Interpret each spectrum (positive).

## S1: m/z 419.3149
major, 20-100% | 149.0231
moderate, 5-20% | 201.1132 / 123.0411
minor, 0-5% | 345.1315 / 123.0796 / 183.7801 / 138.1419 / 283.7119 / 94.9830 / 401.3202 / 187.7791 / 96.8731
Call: Ion formula C26H43O4+; adduct and structure open. Class: Benzene and substituted derivatives. (p = 0.93). Eluted at 59.5 min.
Chance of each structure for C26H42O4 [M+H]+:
  Diisononyl phthalate, CC(C)CCCCCCOC(=O)c1ccccc1C(=O)OCCCCCCC(C)C 0.07
  Octyl decyl phthalate, CCCCCCCCCCOC(=O)c1ccccc1C(=O)OCCCCCCCC 0.05
  1-O-dodecyl 2-O-(4-methylpentyl) benzene-1,2-dicarboxylate, CCCCCCCCCCCCOC(=O)c1ccccc1C(=O)OCCCC(C)C 0.04
  not listed 0.84
Peaks:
  201.1132: C10H17O4+
  149.0231: C8H5O3+
  123.0796: C8H11O+

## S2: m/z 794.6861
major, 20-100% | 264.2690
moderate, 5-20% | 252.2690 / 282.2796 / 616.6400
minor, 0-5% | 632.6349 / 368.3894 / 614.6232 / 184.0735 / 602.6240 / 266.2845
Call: Likely formula C48H93NO8 ([M+H-H2O]+, ion C48H92NO7+). Class: Sphingolipids. (p = 0.99). Eluted at 63.4 min.
Peaks:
  616.6400: C42H82NO+ (loss of C6H10O6)
  282.2796: C18H36NO+
  264.2690: C18H34N+
  252.2690: C17H34N+

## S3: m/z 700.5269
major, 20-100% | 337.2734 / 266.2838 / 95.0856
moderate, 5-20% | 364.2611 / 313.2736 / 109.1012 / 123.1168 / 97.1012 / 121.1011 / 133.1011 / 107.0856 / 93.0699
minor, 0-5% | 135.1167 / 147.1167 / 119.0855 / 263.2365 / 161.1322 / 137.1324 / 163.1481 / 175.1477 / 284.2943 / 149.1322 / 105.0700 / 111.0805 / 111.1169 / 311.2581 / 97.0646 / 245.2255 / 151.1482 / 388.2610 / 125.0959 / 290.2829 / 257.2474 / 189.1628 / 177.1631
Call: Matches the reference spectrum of PE O-34:3: C39H74NO7P, ion [M+H]+. Compound class: ether phosphatidylethanolamine. Eluted at 55.5 min.
Peaks:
  337.2734: C21H37O3+
  313.2736: C19H37O3+
  284.2943: C18H38NO+
  266.2838: C18H36N+
  263.2365: C18H31O+
  245.2255: C18H29+
  189.1628: C14H21+
  175.1477: C13H19+
  163.1481: C12H19+
  161.1322: C12H17+
  151.1482: C11H19+
  149.1322: C11H17+
  147.1167: C11H15+
  137.1324: C10H17+
  135.1167: C10H15+
  133.1011: C10H13+
  125.0959: C8H13O+
  123.1168: C9H15+
  121.1011: C9H13+
  119.0855: C9H11+
  111.1169: C8H15+
  111.0805: C7H11O+
  109.1012: C8H13+
  107.0856: C8H11+
  105.0700: C8H9+
  97.1012: C7H13+
  97.0646: C6H9O+
  95.0856: C7H11+
  93.0699: C7H9+

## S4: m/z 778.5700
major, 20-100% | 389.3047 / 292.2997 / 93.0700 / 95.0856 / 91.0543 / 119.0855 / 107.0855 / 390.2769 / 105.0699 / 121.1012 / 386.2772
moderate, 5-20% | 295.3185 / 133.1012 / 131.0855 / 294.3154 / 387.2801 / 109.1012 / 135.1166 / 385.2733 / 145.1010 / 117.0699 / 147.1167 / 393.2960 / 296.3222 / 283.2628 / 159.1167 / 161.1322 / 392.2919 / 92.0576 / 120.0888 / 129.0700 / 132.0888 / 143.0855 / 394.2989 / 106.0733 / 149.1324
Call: Ion formula C45H81NO7P+; adduct and structure open. Class: Glycerophospholipids. (p = 0.96). Eluted at 57.4 min.
Peaks:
  392.2919: C20H43NO4P+
  389.3047: C25H41O3+
  294.3154: C20H40N+
  292.2997: C20H38N+
  283.2628: C18H35O2+
  161.1322: C12H17+
  159.1167: C12H15+
  149.1324: C11H17+
  147.1167: C11H15+
  145.1010: C11H13+
  143.0855: C11H11+
  135.1166: C10H15+
  133.1012: C10H13+
  131.0855: C10H11+
  129.0700: C10H9+
  121.1012: C9H13+
  119.0855: C9H11+
  117.0699: C9H9+
  109.1012: C8H13+
  107.0855: C8H11+
  105.0699: C8H9+
  95.0856: C7H11+
  93.0700: C7H9+
  91.0543: C7H7+

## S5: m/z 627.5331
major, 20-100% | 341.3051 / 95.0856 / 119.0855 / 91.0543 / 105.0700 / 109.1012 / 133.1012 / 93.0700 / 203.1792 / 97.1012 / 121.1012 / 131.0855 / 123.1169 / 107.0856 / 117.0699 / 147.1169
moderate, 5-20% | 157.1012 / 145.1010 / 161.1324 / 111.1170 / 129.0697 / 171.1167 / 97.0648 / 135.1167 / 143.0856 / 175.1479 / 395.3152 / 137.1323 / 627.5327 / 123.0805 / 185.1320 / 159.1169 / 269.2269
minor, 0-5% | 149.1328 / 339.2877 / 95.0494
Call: Likely formula C41H72O5 ([M+H-H2O]+, ion C41H71O4+). Class: Glycerolipids. (p = 0.95). Eluted at 56.5 min.
Peaks:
  627.5327: C41H71O4+ precursor
  395.3152: C24H43O4+
  341.3051: C21H41O3+
  339.2877: C21H39O3+
  269.2269: C20H29+
  203.1792: C15H23+
  185.1320: C14H17+
  175.1479: C13H19+
  171.1167: C13H15+
  161.1324: C12H17+
  159.1169: C12H15+
  157.1012: C12H13+
  149.1328: C11H17+
  147.1169: C11H15+
  145.1010: C11H13+
  143.0856: C11H11+
  137.1323: C10H17+
  135.1167: C10H15+
  133.1012: C10H13+
  131.0855: C10H11+
  129.0697: C10H9+
  123.1169: C9H15+
  123.0805: C8H11O+
  121.1012: C9H13+
  119.0855: C9H11+
  117.0699: C9H9+
  111.1170: C8H15+
  109.1012: C8H13+
  107.0856: C8H11+
  105.0700: C8H9+
  97.1012: C7H13+
  97.0648: C6H9O+
  95.0856: C7H11+
  95.0494: C6H7O+
  93.0700: C7H9+
  91.0543: C7H7+

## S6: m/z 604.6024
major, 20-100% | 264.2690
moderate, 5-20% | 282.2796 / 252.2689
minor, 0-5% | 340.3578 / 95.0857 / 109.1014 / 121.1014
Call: Lipid: Cer 18:1;O2/22:0 (C40H79NO3, [M+H-H2O]+). Double-bond positions are not determined. Eluted at 63.7 min.
Peaks:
  282.2796: C18H36NO+
  264.2690: C18H34N+
  252.2689: C17H34N+

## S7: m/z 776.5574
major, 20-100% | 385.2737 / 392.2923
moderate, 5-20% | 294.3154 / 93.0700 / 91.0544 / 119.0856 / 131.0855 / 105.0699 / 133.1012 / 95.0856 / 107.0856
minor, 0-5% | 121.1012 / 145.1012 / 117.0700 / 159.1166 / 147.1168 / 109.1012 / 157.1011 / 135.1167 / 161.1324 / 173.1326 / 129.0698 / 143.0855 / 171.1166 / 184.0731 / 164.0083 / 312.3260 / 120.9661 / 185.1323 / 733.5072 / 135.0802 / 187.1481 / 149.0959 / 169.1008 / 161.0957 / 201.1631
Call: Ion formula C45H79NO7P+; adduct and structure open. Class: Glycerophospholipids. (p = 1.00). Eluted at 57.4 min.
Peaks:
  294.3154: C20H40N+
  145.1012: C11H13+
  133.1012: C10H13+
  131.0855: C10H11+
  121.1012: C9H13+
  119.0856: C9H11+
  117.0700: C9H9+
  107.0856: C8H11+
  105.0699: C8H9+
  95.0856: C7H11+
  93.0700: C7H9+
  91.0544: C7H7+

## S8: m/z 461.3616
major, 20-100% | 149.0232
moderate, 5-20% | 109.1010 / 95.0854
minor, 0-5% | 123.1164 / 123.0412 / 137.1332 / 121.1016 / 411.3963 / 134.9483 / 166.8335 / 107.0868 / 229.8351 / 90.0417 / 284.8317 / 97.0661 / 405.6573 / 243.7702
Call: Ion formula C29H49O4+; adduct and structure open. Class: Benzene and substituted derivatives. (p = 0.98). Eluted at 58.8 min.
Peaks:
  149.0232: C8H5O3+
  123.1164: C9H15+
  109.1010: C8H13+
  95.0854: C7H11+

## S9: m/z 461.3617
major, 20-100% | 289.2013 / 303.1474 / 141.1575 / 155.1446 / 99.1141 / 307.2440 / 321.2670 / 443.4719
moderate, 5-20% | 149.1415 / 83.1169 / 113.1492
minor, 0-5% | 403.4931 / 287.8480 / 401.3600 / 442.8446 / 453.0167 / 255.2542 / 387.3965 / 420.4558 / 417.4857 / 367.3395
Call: No confident match or formula. Eluted at 55.7 min.

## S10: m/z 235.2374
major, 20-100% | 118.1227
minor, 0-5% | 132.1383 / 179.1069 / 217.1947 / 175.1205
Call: Ion formula C12H31N2O2+; adduct and structure open. (p = 0.97). Eluted at 63.1 min.
Peaks:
  132.1383: C7H18NO+ (loss of C5H13NO)
  118.1227: C6H16NO+ (loss of C6H15NO)

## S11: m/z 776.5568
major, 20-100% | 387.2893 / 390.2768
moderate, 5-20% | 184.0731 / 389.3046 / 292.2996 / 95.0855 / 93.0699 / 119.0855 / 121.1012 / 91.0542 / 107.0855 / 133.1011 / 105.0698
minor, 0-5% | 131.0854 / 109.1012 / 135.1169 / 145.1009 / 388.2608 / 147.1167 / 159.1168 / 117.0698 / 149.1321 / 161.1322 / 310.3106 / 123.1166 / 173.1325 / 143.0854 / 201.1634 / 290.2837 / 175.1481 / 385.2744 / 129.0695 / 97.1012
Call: Ion formula C45H79NO7P+; adduct and structure open. Class: Glycerophospholipids. (p = 1.00). Eluted at 55.8 min.
Peaks:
  389.3046: C25H41O3+
  387.2893: C25H39O3+
  292.2996: C20H38N+
  184.0731: C5H15NO4P+
  133.1011: C10H13+
  131.0854: C10H11+
  121.1012: C9H13+
  119.0855: C9H11+
  109.1012: C8H13+
  107.0855: C8H11+
  105.0698: C8H9+
  95.0855: C7H11+
  93.0699: C7H9+
  91.0542: C7H7+

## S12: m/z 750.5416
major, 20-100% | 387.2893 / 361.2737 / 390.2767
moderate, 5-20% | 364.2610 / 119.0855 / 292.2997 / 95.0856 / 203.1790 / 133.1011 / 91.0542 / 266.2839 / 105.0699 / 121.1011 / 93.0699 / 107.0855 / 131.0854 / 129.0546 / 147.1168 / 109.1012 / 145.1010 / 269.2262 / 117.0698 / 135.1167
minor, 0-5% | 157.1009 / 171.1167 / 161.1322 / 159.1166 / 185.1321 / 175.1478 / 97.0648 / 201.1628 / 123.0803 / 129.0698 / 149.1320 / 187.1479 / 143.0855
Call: Ion formula C43H77NO7P+; adduct and structure open. Class: Glycerophospholipids. (p = 1.00). Eluted at 55.5 min.
Peaks:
  387.2893: C25H39O3+
  364.2610: C18H39NO4P+
  361.2737: C23H37O3+
  292.2997: C20H38N+
  269.2262: C20H29+
  266.2839: C18H36N+
  203.1790: C15H23+
  171.1167: C13H15+
  161.1322: C12H17+
  159.1166: C12H15+
  157.1009: C12H13+
  147.1168: C11H15+
  145.1010: C11H13+
  135.1167: C10H15+
  133.1011: C10H13+
  131.0854: C10H11+
  129.0546: C6H9O3+
  121.1011: C9H13+
  119.0855: C9H11+
  117.0698: C9H9+
  109.1012: C8H13+
  107.0855: C8H11+
  105.0699: C8H9+
  95.0856: C7H11+
  93.0699: C7H9+
  91.0542: C7H7+

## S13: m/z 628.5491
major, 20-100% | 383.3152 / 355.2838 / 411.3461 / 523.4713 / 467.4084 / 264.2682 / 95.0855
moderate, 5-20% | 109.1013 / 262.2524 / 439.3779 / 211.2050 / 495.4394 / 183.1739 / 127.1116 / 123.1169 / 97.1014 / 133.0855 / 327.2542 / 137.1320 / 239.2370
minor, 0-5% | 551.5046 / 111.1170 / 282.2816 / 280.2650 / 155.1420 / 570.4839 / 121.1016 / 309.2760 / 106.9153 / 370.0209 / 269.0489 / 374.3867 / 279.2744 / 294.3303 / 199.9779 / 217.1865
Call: Formula only (level 4): ion C37H74NO6+; adduct uncertain. Eluted at 62.7 min.
Peaks:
  551.5046: C35H67O4+ (loss of C2H7NO2)
  523.4713: C33H63O4+ (loss of C4H11NO2)
  495.4394: C31H59O4+ (loss of C6H15NO2)
  467.4084: C29H55O4+ (loss of C8H19NO2)
  439.3779: C27H51O4+ (loss of C10H23NO2)
  411.3461: C25H47O4+
  383.3152: C23H43O4+
  355.2838: C21H39O4+
  327.2542: C19H35O4+
  280.2650: C18H34NO+
  264.2682: C18H34N+
  262.2524: C18H32N+
  239.2370: C16H31O+
  211.2050: C14H27O+
  183.1739: C12H23O+
  155.1420: C10H19O+
  137.1320: C10H17+
  127.1116: C8H15O+
  123.1169: C9H15+
  111.1170: C8H15+
  109.1013: C8H13+
  97.1014: C7H13+
  95.0855: C7H11+

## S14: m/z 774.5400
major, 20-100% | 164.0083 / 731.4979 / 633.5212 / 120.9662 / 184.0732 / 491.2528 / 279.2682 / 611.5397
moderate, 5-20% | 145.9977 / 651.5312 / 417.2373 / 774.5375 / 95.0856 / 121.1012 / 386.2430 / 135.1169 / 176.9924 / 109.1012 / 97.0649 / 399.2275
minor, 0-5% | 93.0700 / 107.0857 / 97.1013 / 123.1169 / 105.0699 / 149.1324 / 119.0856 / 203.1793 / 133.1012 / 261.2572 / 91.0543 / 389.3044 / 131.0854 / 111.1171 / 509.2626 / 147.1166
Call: Formula only (level 4): ion C45H77NO7P+; adduct uncertain. Eluted at 57.3 min.
Peaks:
  774.5375: C45H77NO7P+ precursor
  731.4979: C43H72O7P+ (loss of C2H5N)
  651.5312: C43H71O4+ (loss of C2H6NO3P)
  611.5397: C41H71O3+ (loss of C4H6NO4P)
  491.2528: C27H40O6P+
  399.2275: C21H36O5P+
  279.2682: C19H35O+
  184.0732: C5H15NO4P+
  135.1169: C10H15+
  121.1012: C9H13+
  109.1012: C8H13+
  107.0857: C8H11+
  97.1013: C7H13+
  97.0649: C6H9O+
  95.0856: C7H11+
  93.0700: C7H9+

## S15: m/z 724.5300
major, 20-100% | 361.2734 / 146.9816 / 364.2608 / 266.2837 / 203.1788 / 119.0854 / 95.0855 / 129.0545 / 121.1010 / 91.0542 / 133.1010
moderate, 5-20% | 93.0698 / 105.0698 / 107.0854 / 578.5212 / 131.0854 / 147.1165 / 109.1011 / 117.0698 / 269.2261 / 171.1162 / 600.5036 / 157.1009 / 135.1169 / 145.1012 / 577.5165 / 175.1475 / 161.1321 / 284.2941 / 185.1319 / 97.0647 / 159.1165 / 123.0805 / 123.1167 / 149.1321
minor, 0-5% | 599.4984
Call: Ion formula C41H75NO7P+; adduct and structure open. Class: Glycerophospholipids. (p = 1.00). Eluted at 56.1 min.
Peaks:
  577.5165: C37H69O4+ (loss of C4H6NO3P)
  364.2608: C18H39NO4P+
  361.2734: C23H37O3+
  284.2941: C18H38NO+
  269.2261: C20H29+
  266.2837: C18H36N+
  203.1788: C15H23+
  185.1319: C14H17+
  175.1475: C13H19+
  171.1162: C13H15+
  161.1321: C12H17+
  159.1165: C12H15+
  157.1009: C12H13+
  149.1321: C11H17+
  147.1165: C11H15+
  145.1012: C11H13+
  135.1169: C10H15+
  133.1010: C10H13+
  131.0854: C10H11+
  129.0545: C6H9O3+
  123.1167: C9H15+
  123.0805: C8H11O+
  121.1010: C9H13+
  119.0854: C9H11+
  117.0698: C9H9+
  109.1011: C8H13+
  107.0854: C8H11+
  105.0698: C8H9+
  97.0647: C6H9O+
  95.0855: C7H11+
  93.0698: C7H9+
  91.0542: C7H7+

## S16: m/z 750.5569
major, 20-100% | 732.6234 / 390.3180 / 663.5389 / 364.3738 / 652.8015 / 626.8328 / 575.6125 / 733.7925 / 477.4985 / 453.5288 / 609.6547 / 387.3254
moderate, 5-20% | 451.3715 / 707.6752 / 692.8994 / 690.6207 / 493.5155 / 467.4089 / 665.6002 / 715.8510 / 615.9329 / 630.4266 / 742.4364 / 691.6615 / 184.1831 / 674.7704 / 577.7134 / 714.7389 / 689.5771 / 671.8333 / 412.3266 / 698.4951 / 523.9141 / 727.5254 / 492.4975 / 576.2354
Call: Unknown. Eluted at 60.2 min.

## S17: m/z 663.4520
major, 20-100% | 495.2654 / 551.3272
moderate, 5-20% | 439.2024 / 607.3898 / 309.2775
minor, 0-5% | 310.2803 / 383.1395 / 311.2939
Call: Tris(2,4-di-tert-butylphenyl)phosphate, C42H63O4P, [M+H]+, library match (level 2). SMILES CC(C)(C)c1ccc(OP(=O)(Oc2ccc(C(C)(C)C)cc2C(C)(C)C)Oc2ccc(C(C)(C)C)cc2C(C)(C)C)c(C(C)(C)C)c1. Compound class: Organic acids and derivatives / Organic phosphoric acids and derivatives. Eluted at 58.0 min.
Peaks:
  607.3898: C38H56O4P+ (loss of C4H8)
  551.3272: C34H48O4P+ (loss of C8H16)
  495.2654: C30H40O4P+ (loss of C12H24)
  439.2024: C26H32O4P+
  383.1395: C22H24O4P+

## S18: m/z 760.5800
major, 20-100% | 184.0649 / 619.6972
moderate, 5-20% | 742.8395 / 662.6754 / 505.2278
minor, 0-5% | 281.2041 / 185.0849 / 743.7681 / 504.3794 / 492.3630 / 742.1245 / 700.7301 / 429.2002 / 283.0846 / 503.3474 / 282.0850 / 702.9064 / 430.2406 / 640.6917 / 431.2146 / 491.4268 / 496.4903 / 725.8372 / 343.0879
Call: Unassigned. Eluted at 60.2 min.

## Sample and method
Organism or sample type: Mus musculus; MERS coronavirus
MS platform: LTQ Orbitrap Velos
Preparation in this study: MPLEx chloroform/methanol extraction of lung homogenate; lipid (organic) phase analysed by LC-MS/MS on an LTQ Orbitrap Velos, positive mode, HSS T3 column.
Time: day 7
Dose: 5x10^4 pfu
Material: lung
Strain: C57BL/6J-hDPP4
Treatment: icMERS-CoV MA1 infection, 5x10^4 pfu
Method: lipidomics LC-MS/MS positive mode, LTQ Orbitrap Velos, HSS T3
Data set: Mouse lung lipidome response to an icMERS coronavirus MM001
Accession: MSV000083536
